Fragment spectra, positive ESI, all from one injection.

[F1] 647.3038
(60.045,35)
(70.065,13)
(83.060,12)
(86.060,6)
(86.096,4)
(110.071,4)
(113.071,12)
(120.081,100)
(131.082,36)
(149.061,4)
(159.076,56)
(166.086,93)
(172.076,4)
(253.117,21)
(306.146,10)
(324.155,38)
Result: The ion is C30H43N6O10+. Confidence 0.98. Retention 196 s.
Peaks: 60.045: C2H6NO+; 70.065: C4H8N+; 83.060: C4H7N2+; 86.060: C4H8NO+; 86.096: C5H12N+; 110.071: C5H8N3+; 113.071: C5H9N2O+; 120.081: C8H10N+; 131.082: C5H11N2O2+; 159.076: C6H11N2O3+; 166.086: C9H12NO2+; 172.076: C11H10NO+; 324.155: C15H22N3O5+
Possible structures for C15H21N3O5 [2M+H]+ (probability): Ala-Ser-Phe, CC(N)C(=O)NC(CO)C(=O)NC(Cc1ccccc1)C(=O)O: 30%; something else: 70%

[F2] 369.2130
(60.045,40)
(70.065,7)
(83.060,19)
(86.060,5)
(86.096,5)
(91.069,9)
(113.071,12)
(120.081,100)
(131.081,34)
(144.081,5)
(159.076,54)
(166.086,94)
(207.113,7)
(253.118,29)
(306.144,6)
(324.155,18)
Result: Ion C17H29N4O5+, likely [M+NH4]+ of C17H25N3O5; structure open. Confidence 0.91. Retention 196 s.
Peaks: 60.045: C2H6NO+; 70.065: C4H8N+; 83.060: C4H7N2+; 86.060: C4H8NO+; 86.096: C5H12N+; 113.071: C5H9N2O+; 120.081: C8H10N+; 131.081: C5H11N2O2+; 144.081: C10H10N+; 159.076: C6H11N2O3+; 166.086: C9H12NO2+; 207.113: C11H15N2O2+ loss of C6H14N2O3; 253.118: C12H17N2O4+ loss of C5H12N2O; 306.144: C15H20N3O4+ loss of C2H9NO; 324.155: C15H22N3O5+ loss of C2H7N

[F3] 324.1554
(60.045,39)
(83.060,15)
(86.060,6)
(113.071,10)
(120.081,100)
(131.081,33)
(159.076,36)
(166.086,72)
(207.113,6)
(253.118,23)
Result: The ion is C15H22N3O5+. Confidence 1.00. May be an in-source fragment of F2. Retention 197 s.
Peaks: 60.045: C2H6NO+; 83.060: C4H7N2+; 86.060: C4H8NO+; 113.071: C5H9N2O+; 120.081: C8H10N+; 131.081: C5H11N2O2+ loss of C10H11NO3; 159.076: C6H11N2O3+ loss of C9H11NO2; 166.086: C9H12NO2+ loss of C6H10N2O3; 207.113: C11H15N2O2+ loss of C4H7NO3; 253.118: C12H17N2O4+ loss of C3H5NO

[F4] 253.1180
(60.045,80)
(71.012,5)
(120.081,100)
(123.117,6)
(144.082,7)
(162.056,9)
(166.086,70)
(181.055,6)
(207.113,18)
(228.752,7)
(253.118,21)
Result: The ion is C12H17N2O4+. Likely class: Carboxylic acids and derivatives. Confidence 1.00. Co-elutes with F1, which gives this ion as a fragment: possibly formed in the source. Retention 197 s.
Peaks: 60.045: C2H6NO+ loss of C10H11NO3; 71.012: C3H3O2+ loss of C9H14N2O2; 120.081: C8H10N+ loss of C4H7NO4; 123.117: C9H15+ loss of C3H2N2O4; 162.056: C9H8NO2+ loss of C3H9NO2; 166.086: C9H12NO2+ loss of C3H5NO2; 207.113: C11H15N2O2+ loss of CH2O2; 253.118: C12H17N2O4+ (precursor)

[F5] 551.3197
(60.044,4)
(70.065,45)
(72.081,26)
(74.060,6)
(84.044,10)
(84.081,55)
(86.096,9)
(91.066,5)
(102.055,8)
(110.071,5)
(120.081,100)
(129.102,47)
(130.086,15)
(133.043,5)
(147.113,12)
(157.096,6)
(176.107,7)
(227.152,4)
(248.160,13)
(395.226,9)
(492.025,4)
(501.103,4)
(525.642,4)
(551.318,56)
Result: Ion C26H43N6O7+, likely [M+H]+ of C26H42N6O7; structure open. Confidence 0.91. Retention 200 s.
Peaks: 60.044: C2H6NO+; 70.065: C4H8N+; 72.081: C4H10N+; 74.060: C3H8NO+; 84.044: C4H6NO+; 84.081: C5H10N+; 86.096: C5H12N+; 102.055: C4H8NO2+; 110.071: C5H8N3+; 120.081: C8H10N+; 129.102: C6H13N2O+; 130.086: C6H12NO2+; 147.113: C6H15N2O2+; 157.096: C7H13N2O2+; 176.107: C11H14NO+; 248.160: C10H22N3O4+; 395.226: C14H31N6O7+ loss of C12H12; 551.318: C26H43N6O7+ (precursor)
Possible structures for C26H42N6O7 [M+H]+ (probability): CC(C)C(NC(=O)CN)C(=O)NC(Cc1ccccc1)C(=O)NC(C(=O)NC(CCCCN)C(=O)O)C(C)O (in silico): 20%; something else: 80%

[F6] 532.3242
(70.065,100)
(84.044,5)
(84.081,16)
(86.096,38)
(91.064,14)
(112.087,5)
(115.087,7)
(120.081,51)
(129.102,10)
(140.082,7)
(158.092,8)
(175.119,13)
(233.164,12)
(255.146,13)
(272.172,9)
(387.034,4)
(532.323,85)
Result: Ion C26H42N7O5+, likely [M+H]+ of C26H41N7O5; structure open. Confidence 0.98. Retention 200 s.
Peaks: 70.065: C4H8N+; 84.044: C4H6NO+; 84.081: C5H10N+; 86.096: C5H12N+; 112.087: C5H10N3+; 115.087: C5H11N2O+; 120.081: C8H10N+; 129.102: C6H13N2O+; 140.082: C6H10N3O+; 158.092: C6H12N3O2+; 175.119: C6H15N4O2+; 233.164: C14H21N2O+; 255.146: C11H19N4O3+; 272.172: C11H22N5O3+; 532.323: C26H42N7O5+ (precursor)
Possible structures for C26H41N7O5 [M+H]+ (probability): CCC(C)C(NC(=O)C(N)Cc1ccccc1)C(=O)N1CCCC1C(=O)NC(CCCNC(=N)N)C(=O)O (in silico): 5%; CCC(C)C(N)C(=O)NC(Cc1ccccc1)C(=O)N1CCCC1C(=O)NC(CCCNC(=N)N)C(=O)O (in silico): 5%; CCC(C)C(NC(=O)C(N)Cc1ccccc1)C(=O)NC(CCCNC(=N)N)C(=O)N1CCCC1C(=O)O (in silico): 3%; something else: 87%

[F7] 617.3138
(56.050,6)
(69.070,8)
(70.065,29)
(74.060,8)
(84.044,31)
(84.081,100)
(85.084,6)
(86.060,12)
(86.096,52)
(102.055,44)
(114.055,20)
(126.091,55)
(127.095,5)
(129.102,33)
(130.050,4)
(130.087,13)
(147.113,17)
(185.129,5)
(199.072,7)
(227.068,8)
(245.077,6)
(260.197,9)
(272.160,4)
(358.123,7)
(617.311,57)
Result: Ion C26H45N6O11+, likely [M+H]+ of C26H44N6O11; structure open. Likely class: Polypeptides. Confidence 0.91. Retention 202 s.
Peaks: 56.050: C3H6N+; 69.070: C5H9+; 70.065: C4H8N+; 74.060: C3H8NO+; 84.044: C4H6NO+; 84.081: C5H10N+; 86.060: C4H8NO+; 86.096: C5H12N+; 102.055: C4H8NO2+; 114.055: C5H8NO2+; 126.091: C7H12NO+; 129.102: C6H13N2O+; 130.050: C5H8NO3+; 130.087: C6H12NO2+; 147.113: C6H15N2O2+; 185.129: C9H17N2O2+; 227.068: C10H7N6O+; 260.197: C12H26N3O3+; 272.160: C12H22N3O4+; 617.311: C26H45N6O11+ (precursor)
Possible structures for C26H44N6O11 [M+H]+ (probability): CCC(C)C(NC(=O)C(CC(=O)O)NC(=O)C(CCC(=O)O)NC(=O)C(C)NC(C)=O)C(=O)NC(CCCCN)C(=O)O (in silico): 17%; something else: 83%

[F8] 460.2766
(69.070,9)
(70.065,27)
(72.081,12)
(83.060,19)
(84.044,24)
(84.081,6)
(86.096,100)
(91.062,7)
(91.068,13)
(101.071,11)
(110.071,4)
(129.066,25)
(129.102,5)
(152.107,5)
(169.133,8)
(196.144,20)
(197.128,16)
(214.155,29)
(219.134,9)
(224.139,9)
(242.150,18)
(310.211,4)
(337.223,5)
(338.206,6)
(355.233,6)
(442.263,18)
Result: Ion C20H38N5O7+, likely [M+H]+ of C20H37N5O7; structure open. Confidence 0.95. Retention 210 s.
Peaks: 69.070: C5H9+; 70.065: C4H8N+; 72.081: C4H10N+; 83.060: C4H7N2+; 84.044: C4H6NO+; 84.081: C5H10N+; 86.096: C5H12N+; 101.071: C4H9N2O+; 110.071: C5H8N3+; 129.066: C5H9N2O2+; 129.102: C6H13N2O+; 152.107: C9H14NO+; 169.133: C9H17N2O+; 196.144: C10H18N3O+; 197.128: C10H17N2O2+; 214.155: C10H20N3O2+; 219.134: C9H19N2O4+; 224.139: C11H18N3O2+; 242.150: C11H20N3O3+; 310.211: C16H28N3O3+ loss of C4H10N2O4; 338.206: C17H28N3O4+ loss of C3H10N2O3; 355.233: C17H31N4O4+ loss of C3H7NO3

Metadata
Species: Mus musculus
MS platform: Q Exactive
Material: cecum
Genotype: wild type
Extract: 70% methanol
Dataset: BAAT knockout mouse metabolome
Accession: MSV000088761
